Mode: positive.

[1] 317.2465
105.070, 999 [C8H9+] | 317.247, 747 [C21H33O2+ precursor] | 131.086, 707 [C10H11+] | 67.054, 677 [C5H7+] | 81.070, 651 [C6H9+]
119.085, 451 [C9H11+] | 145.101, 420 [C11H13+] | 117.070, 409 [C9H9+] | 93.070, 393 [C7H9+] | 95.085, 373 [C7H11+]
79.054, 373 [C6H7+] | 285.222, 360 [C20H29O+] | 157.101, 266 [C12H13+] | 133.101, 255 [C10H13+] | 183.117, 230
55.054, 214 [C4H7+] | 129.070, 209 [C10H9+] | 69.070, 200 [C5H9+] | 173.132, 197 [C13H17+] | 107.086, 193 [C8H11+]
267.210, 189 [C20H27+] | 201.127, 155 [C14H17O+]
Interpretation: Ion formula C21H33O2+; adduct and structure open. RT 8.2 min.

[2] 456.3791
130.050, 999 [C5H8NO3+] | 84.044, 508 [C4H6NO+] | 129.066, 407 [C5H9N2O2+] | 147.076, 258 [C5H11N2O3+] | 411.320, 219 [C23H43N2O4+]
83.060, 165 [C4H7N2+] | 265.252, 112 [C18H33O+] | 83.086, 86 [C6H11+] | 69.070, 67 [C5H9+] | 394.292, 61
81.070, 61 [C6H9+] | 101.071, 53 [C4H9N2O+] | 351.688, 50 | 387.165, 49 | 273.142, 48
102.055, 45 [C4H8NO2+] | 97.101, 45 [C7H13+] | 71.085, 45 [C5H11+] | 95.086, 44 [C7H11+] | 94.933, 41
55.054, 38 | 61.997, 32
Interpretation: Ion C25H50N3O4+, likely [M+NH4]+ of C25H46N2O4; structure open. Class: Carboxylic acids and derivatives. RT 8.0 min.

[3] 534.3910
104.107, 999 [C5H14NO+] | 86.096, 260 [C5H12N+] | 534.392, 240 [C28H57NO6P+ precursor] | 125.000, 163 [C2H6O4P+] | 184.073, 157 [C5H15NO4P+]
60.081, 110 [C3H10N+] | 71.073, 51 | 67.054, 28 | 81.070, 27 | 383.329, 26
98.984, 23 | 95.086, 19 | 463.279, 15 | 69.070, 15 | 109.101, 13
55.055, 13 | 201.218, 12 | 186.943, 11 | 75.954, 11 | 308.385, 11
93.926, 10
Interpretation: Ion formula C28H57NO6P+; adduct and structure open. Class: Glycerophospholipids. RT 8.0 min.

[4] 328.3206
282.315, 999 [C19H40N+] | 310.309, 315 [C20H40NO+] | 328.320, 186 [C20H42NO2+ precursor] | 263.892, 138 | 56.050, 112 [C3H6N+]
235.895, 102 | 118.968, 90 | 121.940, 72 | 69.070, 66 [C5H9+] | 146.918, 66
72.044, 63 [C3H6NO+]
Interpretation: Ion C20H42NO2+, likely [M+H]+ of C20H41NO2; structure open. RT 8.1 min.

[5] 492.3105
136.076, 999 [C8H10NO+] | 165.054, 518 [C9H9O3+] | 119.049, 343 [C8H7O+] | 182.081, 335 [C9H12NO3+] | 123.044, 261 [C7H7O2+]
119.085, 199 [C9H11+] | 67.054, 179 [C5H7+] | 79.054, 173 [C6H7+] | 147.044, 159 [C9H7O2+] | 117.070, 158 [C9H9+]
93.070, 156 [C7H9+] | 105.070, 153 [C8H9+] | 81.070, 149 [C6H9+] | 91.068, 116 | 131.085, 115 [C10H11+]
145.101, 114 [C11H13+] | 129.069, 102 [C10H9+] | 95.086, 93 [C7H11+] | 121.101, 89 [C9H13+] | 171.117, 89 [C13H15+]
157.102, 84 [C12H13+] | 95.049, 81 [C6H7O+]
Interpretation: Tentative: FA 22:6 amide of tyrosine (C31H41NO4, [M+H]+). Compound class: N-acyl amide. RT 8.0 min.

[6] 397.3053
88.039, 999 [C3H6NO2+] | 133.061, 772 [C4H9N2O3+] | 87.055, 667 [C3H7N2O+] | 380.277, 224 | 74.024, 147 [C2H4NO2+]
69.070, 138 [C5H9+] | 70.029, 129 [C3H4NO+] | 95.085, 100 [C7H11+] | 81.070, 98 [C6H9+] | 352.284, 95
91.069, 88 | 55.054, 86 [C4H7+] | 83.085, 76 [C6H11+] | 67.054, 71 [C5H7+] | 116.034, 61 [C4H6NO3+]
107.085, 53 [C8H11+] | 121.102, 51 [C9H13+] | 57.070, 41 [C4H9+] | 135.116, 41 [C10H15+] | 265.252, 39
386.236, 39 | 97.101, 39 [C7H13+]
Interpretation: [M+H]+ of FA 18:1 amide of asparagine, C22H40N2O4; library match, given at the level the spectrum supports. Belongs to N-acyl amide. RT 8.1 min.

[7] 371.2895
133.061, 999 [C4H9N2O3+] | 87.055, 757 [C3H7N2O+] | 88.039, 667 [C3H6NO2+] | 354.263, 654 | 57.070, 303 [C4H9+]
74.024, 244 [C2H4NO2+] | 71.085, 237 [C5H11+] | 95.085, 191 [C7H11+] | 239.236, 180 | 116.034, 154 [C4H6NO3+]
81.070, 149 [C6H9+] | 85.101, 129 [C6H13+] | 67.054, 98 [C5H7+] | 109.101, 92 [C8H13+] | 256.263, 91 [C16H34NO+]
83.086, 74 [C6H11+] | 104.071, 64 | 70.029, 63 [C3H4NO+] | 55.055, 59 [C4H7+] | 97.101, 59 [C7H13+]
98.024, 53 [C4H4NO2+] | 69.070, 45 [C5H9+]
Interpretation: C20H38N2O4, [M+H]+, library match (level 2). SMILES CCCCCCCCCCCCCCCC(=O)NC(CC(N)=O)C(=O)O Chain isomers are possible. RT 7.9 min.

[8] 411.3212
130.050, 999 [C5H8NO3+] | 84.044, 704 [C4H6NO+] | 129.066, 468 [C5H9N2O2+] | 147.076, 337 [C5H11N2O3+] | 83.060, 206 [C4H7N2+]
101.071, 92 [C4H9N2O+] | 265.253, 82 [C18H33O+] | 91.063, 80 | 69.070, 79 [C5H9+] | 95.085, 62 [C7H11+]
81.070, 60 [C6H9+] | 411.327, 54 | 55.054, 40 [C4H7+] | 53.943, 39
Interpretation: Ion formula C23H43N2O4+; adduct and structure open. Class: Carboxylic acids and derivatives. RT 8.0 min.

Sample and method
Organism or sample type: Mus musculus
MS platform: Q Exactive
Extract: 70% methanol
Material: jejunum
Genotype: Baat knockout
Title: BAAT knockout mouse metabolome
